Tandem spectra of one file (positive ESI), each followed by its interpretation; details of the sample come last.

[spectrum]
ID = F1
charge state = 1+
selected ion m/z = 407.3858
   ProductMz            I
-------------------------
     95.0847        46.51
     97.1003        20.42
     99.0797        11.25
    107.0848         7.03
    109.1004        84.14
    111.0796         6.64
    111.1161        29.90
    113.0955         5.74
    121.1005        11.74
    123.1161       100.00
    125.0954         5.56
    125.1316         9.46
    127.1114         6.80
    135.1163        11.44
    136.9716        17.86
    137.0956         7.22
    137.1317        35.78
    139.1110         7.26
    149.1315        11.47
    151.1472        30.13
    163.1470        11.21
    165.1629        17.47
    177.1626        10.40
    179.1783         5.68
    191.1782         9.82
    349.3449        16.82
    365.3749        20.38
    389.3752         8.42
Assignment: C27H51O2+; most likely C27H50O2 as [M+H]+. No structure assigned. Confidence 0.91. Elutes at 2039 s.
Assigned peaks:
95.0847 = C7H11+
97.1003 = C7H13+
99.0797 = C6H11O+
107.0848 = C8H11+
109.1004 = C8H13+
111.0796 = C7H11O+
111.1161 = C8H15+
113.0955 = C7H13O+
121.1005 = C9H13+
123.1161 = C9H15+
125.0954 = C8H13O+
125.1316 = C9H17+
127.1114 = C8H15O+
135.1163 = C10H15+
137.0956 = C9H13O+
137.1317 = C10H17+
139.1110 = C9H15O+
149.1315 = C11H17+
151.1472 = C11H19+
163.1470 = C12H19+
165.1629 = C12H21+
177.1626 = C13H21+
179.1783 = C13H23+
191.1782 = C14H23+
349.3449 = C24H45O+ (loss of C3H6O)
365.3749 = C25H49O+ (loss of C2H2O)
389.3752 = C27H49O+ (loss of H2O)

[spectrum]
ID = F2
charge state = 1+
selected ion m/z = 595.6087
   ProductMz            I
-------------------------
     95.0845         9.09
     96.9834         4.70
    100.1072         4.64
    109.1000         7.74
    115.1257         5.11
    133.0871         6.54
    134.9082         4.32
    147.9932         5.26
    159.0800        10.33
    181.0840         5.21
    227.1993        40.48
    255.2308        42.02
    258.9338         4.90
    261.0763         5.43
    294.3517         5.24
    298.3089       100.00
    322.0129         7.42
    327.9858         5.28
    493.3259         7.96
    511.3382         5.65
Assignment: Ion formula C38H79N2O2+; adduct and structure open. Confidence 0.98. Elutes at 2067 s.
Assigned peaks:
95.0845 = C7H11+
109.1000 = C8H13+
227.1993 = C14H27O2+
255.2308 = C16H31O2+
298.3089 = C19H40NO+

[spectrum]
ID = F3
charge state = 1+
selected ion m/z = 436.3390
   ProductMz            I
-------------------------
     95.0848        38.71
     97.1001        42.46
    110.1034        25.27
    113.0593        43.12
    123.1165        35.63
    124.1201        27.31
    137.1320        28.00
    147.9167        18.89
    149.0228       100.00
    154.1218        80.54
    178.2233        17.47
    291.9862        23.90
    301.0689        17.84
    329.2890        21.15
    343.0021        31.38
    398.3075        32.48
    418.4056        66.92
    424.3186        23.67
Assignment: Ion formula C26H46NO4+; adduct and structure open. Confidence 0.93. Elutes at 2074 s.
Assigned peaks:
95.0848 = C7H11+
97.1001 = C7H13+
113.0593 = C6H9O2+
123.1165 = C9H15+
137.1320 = C10H17+
149.0228 = C8H5O3+
154.1218 = C9H16NO+

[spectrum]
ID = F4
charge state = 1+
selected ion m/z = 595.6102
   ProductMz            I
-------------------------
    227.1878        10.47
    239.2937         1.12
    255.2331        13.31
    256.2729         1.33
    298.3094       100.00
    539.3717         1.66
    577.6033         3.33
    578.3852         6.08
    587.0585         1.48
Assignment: Ion formula C38H79N2O2+; adduct and structure open. Confidence 0.92. Elutes at 2132 s.
Assigned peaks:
298.3094 = C19H40NO+

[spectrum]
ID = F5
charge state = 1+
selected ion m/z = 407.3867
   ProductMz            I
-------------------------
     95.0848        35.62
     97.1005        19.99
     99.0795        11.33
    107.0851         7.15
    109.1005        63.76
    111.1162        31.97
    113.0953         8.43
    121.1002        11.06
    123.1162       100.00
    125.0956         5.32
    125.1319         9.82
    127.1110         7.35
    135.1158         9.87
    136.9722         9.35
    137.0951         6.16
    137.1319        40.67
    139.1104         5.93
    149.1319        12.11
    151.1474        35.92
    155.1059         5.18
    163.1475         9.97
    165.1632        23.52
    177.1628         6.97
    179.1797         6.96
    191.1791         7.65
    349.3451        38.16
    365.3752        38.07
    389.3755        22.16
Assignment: C27H51O2+; most likely C27H50O2 as [M+H]+. No structure assigned. Confidence 0.91. Elutes at 2132 s.
Assigned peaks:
95.0848 = C7H11+
97.1005 = C7H13+
99.0795 = C6H11O+
107.0851 = C8H11+
109.1005 = C8H13+
111.1162 = C8H15+
113.0953 = C7H13O+
121.1002 = C9H13+
123.1162 = C9H15+
125.0956 = C8H13O+
125.1319 = C9H17+
127.1110 = C8H15O+
135.1158 = C10H15+
137.0951 = C9H13O+
137.1319 = C10H17+
139.1104 = C9H15O+
149.1319 = C11H17+
151.1474 = C11H19+
155.1059 = C9H15O2+
163.1475 = C12H19+
165.1632 = C12H21+
177.1628 = C13H21+
191.1791 = C14H23+
349.3451 = C24H45O+ (loss of C3H6O)
365.3752 = C25H49O+ (loss of C2H2O)
389.3755 = C27H49O+ (loss of H2O)

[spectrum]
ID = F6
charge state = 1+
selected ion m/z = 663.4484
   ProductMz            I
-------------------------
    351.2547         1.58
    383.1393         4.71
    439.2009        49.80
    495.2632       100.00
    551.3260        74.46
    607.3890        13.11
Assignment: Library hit: Tris(2,4-di-tert-butylphenyl)phosphate; C42H63O4P; [M+H]+; CC(C)(C)c1ccc(OP(=O)(Oc2ccc(C(C)(C)C)cc2C(C)(C)C)Oc2ccc(C(C)(C)C)cc2C(C)(C)C)c(C(C)(C)C)c1. Elutes at 2183 s.
Assigned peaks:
383.1393 = C22H24O4P+
439.2009 = C26H32O4P+
495.2632 = C30H40O4P+ (loss of C12H24)
551.3260 = C34H48O4P+ (loss of C8H16)
607.3890 = C38H56O4P+ (loss of C4H8)

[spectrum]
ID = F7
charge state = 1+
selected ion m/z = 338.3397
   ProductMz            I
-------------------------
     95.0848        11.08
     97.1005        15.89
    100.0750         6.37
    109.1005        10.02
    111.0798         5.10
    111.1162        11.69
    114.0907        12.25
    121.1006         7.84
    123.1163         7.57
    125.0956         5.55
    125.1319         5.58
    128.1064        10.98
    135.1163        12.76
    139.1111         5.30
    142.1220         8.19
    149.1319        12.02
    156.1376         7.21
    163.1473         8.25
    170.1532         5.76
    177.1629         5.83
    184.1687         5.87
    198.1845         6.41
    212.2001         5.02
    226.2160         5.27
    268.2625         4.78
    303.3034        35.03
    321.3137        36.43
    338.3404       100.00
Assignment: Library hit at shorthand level: FA 22:1 amide | C22H43NO | [M+H]+. The chain is known only by its carbons and double bonds. (fatty acid amide). Elutes at 2184 s.
Assigned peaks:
97.1005 = C7H13+
109.1005 = C8H13+
111.1162 = C8H15+
114.0907 = C6H12NO+
121.1006 = C9H13+
123.1163 = C9H15+
125.1319 = C9H17+
128.1064 = C7H14NO+
135.1163 = C10H15+
139.1111 = C9H15O+ (loss of C13H29N)
142.1220 = C8H16NO+ (loss of C14H28)
149.1319 = C11H17+ (loss of C11H27NO)
156.1376 = C9H18NO+ (loss of C13H26)
163.1473 = C12H19+ (loss of C10H25NO)
170.1532 = C10H20NO+ (loss of C12H24)
177.1629 = C13H21+ (loss of C9H23NO)
184.1687 = C11H22NO+ (loss of C11H22)
198.1845 = C12H24NO+ (loss of C10H20)
212.2001 = C13H26NO+ (loss of C9H18)
226.2160 = C14H28NO+ (loss of C8H16)
268.2625 = C17H34NO+ (loss of C5H10)
303.3034 = C22H39+ (loss of H2O + NH3)
321.3137 = C22H41O+ (loss of NH3)
338.3404 = C22H44NO+ precursor

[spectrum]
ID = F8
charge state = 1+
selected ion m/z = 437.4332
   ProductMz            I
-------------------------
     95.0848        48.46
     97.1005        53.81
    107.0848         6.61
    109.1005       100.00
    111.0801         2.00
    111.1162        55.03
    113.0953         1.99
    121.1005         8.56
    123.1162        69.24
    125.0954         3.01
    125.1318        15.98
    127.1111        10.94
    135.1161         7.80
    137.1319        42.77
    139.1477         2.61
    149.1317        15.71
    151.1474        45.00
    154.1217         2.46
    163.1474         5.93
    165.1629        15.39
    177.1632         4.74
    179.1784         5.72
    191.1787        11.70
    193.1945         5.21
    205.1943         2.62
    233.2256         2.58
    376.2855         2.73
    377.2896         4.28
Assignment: Ion formula C29H57O2+; adduct and structure open. Confidence 0.96. Elutes at 2195 s.
Assigned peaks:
95.0848 = C7H11+
97.1005 = C7H13+
107.0848 = C8H11+
109.1005 = C8H13+
111.1162 = C8H15+
121.1005 = C9H13+
123.1162 = C9H15+
125.1318 = C9H17+
127.1111 = C8H15O+
135.1161 = C10H15+
137.1319 = C10H17+
149.1317 = C11H17+
151.1474 = C11H19+
163.1474 = C12H19+
165.1629 = C12H21+
177.1632 = C13H21+
179.1784 = C13H23+
191.1787 = C14H23+
193.1945 = C14H25+

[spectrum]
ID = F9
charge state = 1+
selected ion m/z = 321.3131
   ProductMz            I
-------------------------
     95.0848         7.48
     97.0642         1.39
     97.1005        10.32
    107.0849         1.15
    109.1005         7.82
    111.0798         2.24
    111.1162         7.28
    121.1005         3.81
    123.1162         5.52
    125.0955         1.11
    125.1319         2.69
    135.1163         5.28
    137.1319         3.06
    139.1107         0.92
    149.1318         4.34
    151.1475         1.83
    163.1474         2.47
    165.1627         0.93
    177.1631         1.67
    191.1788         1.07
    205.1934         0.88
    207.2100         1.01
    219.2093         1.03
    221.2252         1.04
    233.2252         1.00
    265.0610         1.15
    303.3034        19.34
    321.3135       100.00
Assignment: Level 3: related to the [M+H-H2O]+ ion of Lactobacillic acid, CCCCCCC1CC1CCCCCCCCCC(=O)O, with +C3H6 (+42.0470 Da). Ion formula C22H41O+. Elutes at 2199 s.
Assigned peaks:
95.0848 = C7H11+
97.0642 = C6H9O+
97.1005 = C7H13+
107.0849 = C8H11+
109.1005 = C8H13+
111.0798 = C7H11O+
111.1162 = C8H15+
121.1005 = C9H13+
123.1162 = C9H15+ (loss of C13H26O)
125.0955 = C8H13O+ (loss of C14H28)
125.1319 = C9H17+ (loss of C13H24O)
135.1163 = C10H15+ (loss of C12H26O)
137.1319 = C10H17+ (loss of C12H24O)
139.1107 = C9H15O+ (loss of C13H26)
149.1318 = C11H17+ (loss of C11H24O)
151.1475 = C11H19+ (loss of C11H22O)
163.1474 = C12H19+ (loss of C10H22O)
165.1627 = C12H21+ (loss of C10H20O)
177.1631 = C13H21+ (loss of C9H20O)
191.1788 = C14H23+ (loss of C8H18O)
205.1934 = C15H25+ (loss of C7H16O)
207.2100 = C15H27+ (loss of C7H14O)
219.2093 = C16H27+ (loss of C6H14O)
221.2252 = C16H29+ (loss of C6H12O)
233.2252 = C17H29+ (loss of C5H12O)
303.3034 = C22H39+ (loss of H2O)
321.3135 = C22H41O+ precursor

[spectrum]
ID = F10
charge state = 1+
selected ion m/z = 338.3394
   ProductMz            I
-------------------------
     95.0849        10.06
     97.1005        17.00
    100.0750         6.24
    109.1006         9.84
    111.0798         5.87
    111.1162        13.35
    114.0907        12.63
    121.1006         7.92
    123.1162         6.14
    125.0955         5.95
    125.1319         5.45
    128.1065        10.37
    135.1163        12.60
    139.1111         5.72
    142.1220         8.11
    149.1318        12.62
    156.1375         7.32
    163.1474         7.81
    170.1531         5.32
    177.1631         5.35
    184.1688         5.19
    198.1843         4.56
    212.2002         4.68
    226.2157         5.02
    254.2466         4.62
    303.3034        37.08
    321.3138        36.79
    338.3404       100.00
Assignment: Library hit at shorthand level: FA 22:1 amide | C22H43NO | [M+H]+. Elutes at 2250 s.
Assigned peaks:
97.1005 = C7H13+
109.1006 = C8H13+
111.1162 = C8H15+
114.0907 = C6H12NO+
121.1006 = C9H13+
123.1162 = C9H15+
125.1319 = C9H17+
128.1065 = C7H14NO+
135.1163 = C10H15+
139.1111 = C9H15O+ (loss of C13H29N)
142.1220 = C8H16NO+ (loss of C14H28)
149.1318 = C11H17+ (loss of C11H27NO)
156.1375 = C9H18NO+ (loss of C13H26)
163.1474 = C12H19+ (loss of C10H25NO)
170.1531 = C10H20NO+ (loss of C12H24)
177.1631 = C13H21+ (loss of C9H23NO)
184.1688 = C11H22NO+ (loss of C11H22)
198.1843 = C12H24NO+ (loss of C10H20)
212.2002 = C13H26NO+ (loss of C9H18)
226.2157 = C14H28NO+ (loss of C8H16)
254.2466 = C16H32NO+ (loss of C6H12)
303.3034 = C22H39+ (loss of H2O + NH3)
321.3138 = C22H41O+ (loss of NH3)
338.3404 = C22H44NO+ precursor

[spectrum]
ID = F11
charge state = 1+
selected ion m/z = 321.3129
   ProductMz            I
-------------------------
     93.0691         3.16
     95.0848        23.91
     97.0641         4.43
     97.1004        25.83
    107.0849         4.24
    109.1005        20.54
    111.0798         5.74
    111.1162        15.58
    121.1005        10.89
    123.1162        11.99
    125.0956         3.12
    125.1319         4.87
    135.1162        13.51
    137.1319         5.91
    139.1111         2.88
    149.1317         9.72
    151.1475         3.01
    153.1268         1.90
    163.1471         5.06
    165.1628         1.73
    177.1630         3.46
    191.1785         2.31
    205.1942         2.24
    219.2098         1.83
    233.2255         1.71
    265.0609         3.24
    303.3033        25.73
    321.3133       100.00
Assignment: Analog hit: Lactobacillic acid | CCCCCCC1CC1CCCCCCCCCC(=O)O | [M+H-H2O]+ | delta +42.0470 | +C3H6. Ion formula C22H41O+. Elutes at 2266 s.
Assigned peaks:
93.0691 = C7H9+
95.0848 = C7H11+
97.0641 = C6H9O+
97.1004 = C7H13+
107.0849 = C8H11+
109.1005 = C8H13+
111.0798 = C7H11O+
111.1162 = C8H15+
121.1005 = C9H13+
123.1162 = C9H15+ (loss of C13H26O)
125.0956 = C8H13O+ (loss of C14H28)
125.1319 = C9H17+ (loss of C13H24O)
135.1162 = C10H15+ (loss of C12H26O)
137.1319 = C10H17+ (loss of C12H24O)
139.1111 = C9H15O+ (loss of C13H26)
149.1317 = C11H17+ (loss of C11H24O)
151.1475 = C11H19+ (loss of C11H22O)
153.1268 = C10H17O+ (loss of C12H24)
163.1471 = C12H19+ (loss of C10H22O)
165.1628 = C12H21+ (loss of C10H20O)
177.1630 = C13H21+ (loss of C9H20O)
191.1785 = C14H23+ (loss of C8H18O)
205.1942 = C15H25+ (loss of C7H16O)
219.2098 = C16H27+ (loss of C6H14O)
233.2255 = C17H29+ (loss of C5H12O)
303.3033 = C22H39+ (loss of H2O)
321.3133 = C22H41O+ precursor

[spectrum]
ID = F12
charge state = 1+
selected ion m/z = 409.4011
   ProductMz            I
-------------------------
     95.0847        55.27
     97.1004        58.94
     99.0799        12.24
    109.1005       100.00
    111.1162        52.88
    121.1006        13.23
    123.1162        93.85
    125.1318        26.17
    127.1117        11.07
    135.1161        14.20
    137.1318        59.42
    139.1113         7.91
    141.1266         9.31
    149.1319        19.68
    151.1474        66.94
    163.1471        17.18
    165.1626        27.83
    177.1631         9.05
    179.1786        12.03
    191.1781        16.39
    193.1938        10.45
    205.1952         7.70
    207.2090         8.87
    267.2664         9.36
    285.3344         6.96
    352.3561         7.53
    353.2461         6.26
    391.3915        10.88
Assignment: C27H53O2+; most likely C27H52O2 as [M+H]+. No structure assigned. Confidence 0.94. Elutes at 2271 s.
Assigned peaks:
95.0847 = C7H11+
97.1004 = C7H13+
99.0799 = C6H11O+
109.1005 = C8H13+
111.1162 = C8H15+
121.1006 = C9H13+
123.1162 = C9H15+
125.1318 = C9H17+
127.1117 = C8H15O+
135.1161 = C10H15+
137.1318 = C10H17+
139.1113 = C9H15O+
141.1266 = C9H17O+
149.1319 = C11H17+
151.1474 = C11H19+
163.1471 = C12H19+
165.1626 = C12H21+
177.1631 = C13H21+
179.1786 = C13H23+
191.1781 = C14H23+
193.1938 = C14H25+
207.2090 = C15H27+
267.2664 = C18H35O+ (loss of C9H18O)
391.3915 = C27H51O+ (loss of H2O)

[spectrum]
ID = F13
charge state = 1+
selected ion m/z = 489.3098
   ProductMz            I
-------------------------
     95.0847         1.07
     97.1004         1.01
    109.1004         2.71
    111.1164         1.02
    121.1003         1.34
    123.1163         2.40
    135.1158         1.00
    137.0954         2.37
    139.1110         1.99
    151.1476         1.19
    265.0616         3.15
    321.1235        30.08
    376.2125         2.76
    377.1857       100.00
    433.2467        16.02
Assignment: C29H46O4P+; most likely C29H45O4P as [M+H]+. No structure assigned. Confidence 0.91. Elutes at 2307 s.
Possible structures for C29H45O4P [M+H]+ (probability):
0.37 bis(2,4-ditert-butylphenyl) methyl phosphate, COP(=O)(Oc1ccc(C(C)(C)C)cc1C(C)(C)C)Oc1ccc(C(C)(C)C)cc1C(C)(C)C
0.63 not listed
Assigned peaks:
321.1235 = C17H22O4P+ (loss of C12H24)
377.1857 = C21H30O4P+ (loss of C8H16)
433.2467 = C25H38O4P+ (loss of C4H8)

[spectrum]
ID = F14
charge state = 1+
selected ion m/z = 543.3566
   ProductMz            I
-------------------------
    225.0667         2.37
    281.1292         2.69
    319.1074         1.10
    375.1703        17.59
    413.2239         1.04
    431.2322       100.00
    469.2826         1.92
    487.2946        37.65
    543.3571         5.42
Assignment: C33H52O4P+; most likely C33H51O4P as [M+H]+. No structure assigned. Confidence 0.91. Elutes at 2345 s.
Possible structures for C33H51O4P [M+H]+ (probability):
0.14 CCC(C)OP1(=O)Oc2c(cc(C(C)(C)C)cc2C(C)(C)C)Cc2cc(C(C)(C)C)cc(C(C)(C)C)c2O1
0.86 not listed
Assigned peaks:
375.1703 = C21H28O4P+ (loss of C12H24)
431.2322 = C25H36O4P+ (loss of C8H16)
487.2946 = C29H44O4P+ (loss of C4H8)
543.3571 = C33H52O4P+ precursor

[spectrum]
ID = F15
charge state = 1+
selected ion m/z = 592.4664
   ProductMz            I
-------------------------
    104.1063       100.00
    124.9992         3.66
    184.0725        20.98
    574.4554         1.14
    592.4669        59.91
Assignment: Lipid LPC O-24:1 (C32H66NO6P, [M+H]+); chains and positions are not fixed. Confidence 0.94. Elutes at 2362 s.
Assigned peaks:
104.1063 = C5H14NO+
184.0725 = C5H15NO4P+
592.4669 = C32H67NO6P+ precursor

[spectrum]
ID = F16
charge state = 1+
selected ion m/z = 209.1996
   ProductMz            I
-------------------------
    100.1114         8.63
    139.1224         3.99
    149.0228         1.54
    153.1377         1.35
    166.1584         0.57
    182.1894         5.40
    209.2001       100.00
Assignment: C13H25N2+; most likely C13H24N2 as [M+H]+. No structure assigned. Confidence 0.82. Elutes at 2388 s.
Assigned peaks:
100.1114 = C6H14N+ (loss of C7H11N)
139.1224 = C8H15N2+ (loss of C5H10)
153.1377 = C9H17N2+ (loss of C4H8)
166.1584 = C11H20N+ (loss of C2H5N)
182.1894 = C12H24N+ (loss of HCN)
209.2001 = C13H25N2+ precursor

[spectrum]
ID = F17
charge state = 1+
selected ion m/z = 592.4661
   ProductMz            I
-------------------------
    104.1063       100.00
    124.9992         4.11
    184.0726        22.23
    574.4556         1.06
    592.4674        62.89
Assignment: Lipid LPC O-24:1 (C32H66NO6P, [M+H]+); chains and positions are not fixed. Confidence 0.94. Elutes at 2482 s.
Assigned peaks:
104.1063 = C5H14NO+
124.9992 = C2H6O4P+
184.0726 = C5H15NO4P+
592.4674 = C32H67NO6P+ precursor

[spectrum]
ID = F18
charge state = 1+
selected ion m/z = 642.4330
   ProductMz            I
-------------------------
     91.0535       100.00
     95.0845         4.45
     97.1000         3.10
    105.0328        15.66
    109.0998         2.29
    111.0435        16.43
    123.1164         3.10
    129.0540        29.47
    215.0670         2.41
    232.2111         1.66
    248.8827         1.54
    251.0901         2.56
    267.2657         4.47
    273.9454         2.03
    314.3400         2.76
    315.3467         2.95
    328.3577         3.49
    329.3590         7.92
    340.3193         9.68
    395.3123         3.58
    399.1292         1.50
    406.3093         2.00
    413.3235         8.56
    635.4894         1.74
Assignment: C38H60NO7+; most likely C38H56O7 as [M+NH4]+. No structure assigned. Confidence 0.95. Elutes at 2545 s.
Possible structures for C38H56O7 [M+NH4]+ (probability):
0.12 CCCCCCCCCCCCCCCCCC(=O)OCC(O)C1OC(c2ccccc2)OC2COC(c3ccccc3)OC21
0.04 CC(C)CCCCCCCCCCCCCCC(=O)OCC(O)C1OC(c2ccccc2)OC2COC(c3ccccc3)OC21
0.84 not listed
Assigned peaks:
91.0535 = C7H7+
95.0845 = C7H11+
105.0328 = C7H5O+
111.0435 = C6H7O2+
129.0540 = C6H9O3+
340.3193 = C21H42NO2+
413.3235 = C24H45O5+

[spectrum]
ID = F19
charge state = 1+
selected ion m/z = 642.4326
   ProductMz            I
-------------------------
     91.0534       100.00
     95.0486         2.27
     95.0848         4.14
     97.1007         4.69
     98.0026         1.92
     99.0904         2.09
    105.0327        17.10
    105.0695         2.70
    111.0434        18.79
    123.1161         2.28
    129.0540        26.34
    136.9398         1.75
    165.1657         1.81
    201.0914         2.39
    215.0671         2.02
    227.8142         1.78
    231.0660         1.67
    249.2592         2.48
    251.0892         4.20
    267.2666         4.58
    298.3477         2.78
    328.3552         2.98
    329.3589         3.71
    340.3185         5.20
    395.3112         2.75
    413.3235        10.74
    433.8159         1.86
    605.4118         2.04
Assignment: C38H60NO7+; most likely C38H56O7 as [M+NH4]+. No structure assigned. Confidence 0.95. Elutes at 2607 s.
Possible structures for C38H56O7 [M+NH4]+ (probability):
0.12 CCCCCCCCCCCCCCCCCC(=O)OCC(O)C1OC(c2ccccc2)OC2COC(c3ccccc3)OC21
0.04 CC(C)CCCCCCCCCCCCCCC(=O)OCC(O)C1OC(c2ccccc2)OC2COC(c3ccccc3)OC21
0.84 not listed
Assigned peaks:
91.0534 = C7H7+
95.0848 = C7H11+
97.1007 = C7H13+
105.0327 = C7H5O+
111.0434 = C6H7O2+
129.0540 = C6H9O3+
251.0892 = C13H15O5+
267.2666 = C18H35O+
340.3185 = C21H42NO2+
413.3235 = C24H45O5+

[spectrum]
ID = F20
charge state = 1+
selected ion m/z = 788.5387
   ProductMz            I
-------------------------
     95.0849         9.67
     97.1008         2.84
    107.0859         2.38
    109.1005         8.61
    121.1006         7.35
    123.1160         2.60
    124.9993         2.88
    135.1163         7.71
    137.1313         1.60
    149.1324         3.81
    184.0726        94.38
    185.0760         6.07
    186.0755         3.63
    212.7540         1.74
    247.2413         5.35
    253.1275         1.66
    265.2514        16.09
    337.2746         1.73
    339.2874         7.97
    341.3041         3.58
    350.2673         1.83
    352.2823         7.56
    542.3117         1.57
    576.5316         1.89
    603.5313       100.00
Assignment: Level 3: PS 36:2 | C42H78NO10P | [M+H]+. Sum composition; the individual chains are not resolved. Elutes at 2613 s.
Assigned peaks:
95.0849 = C7H11+
109.1005 = C8H13+
121.1006 = C9H13+
135.1163 = C10H15+
247.2413 = C18H31+
265.2514 = C18H33O+
339.2874 = C21H39O3+
352.2823 = C21H38NO3+
603.5313 = C39H71O4+ (loss of C3H8NO6P)

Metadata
Source: Homo sapiens
Mass spectrometer: LTQ Orbitrap Velos
Sample metadata: treatment: mock infection; time: 12 h; extract: MPLEx chloroform phase (lipids); method: lipidomics, positive mode, HSS T3 column, LTQ Orbitrap Velos; material: primary human microvascular endothelial cells
Title: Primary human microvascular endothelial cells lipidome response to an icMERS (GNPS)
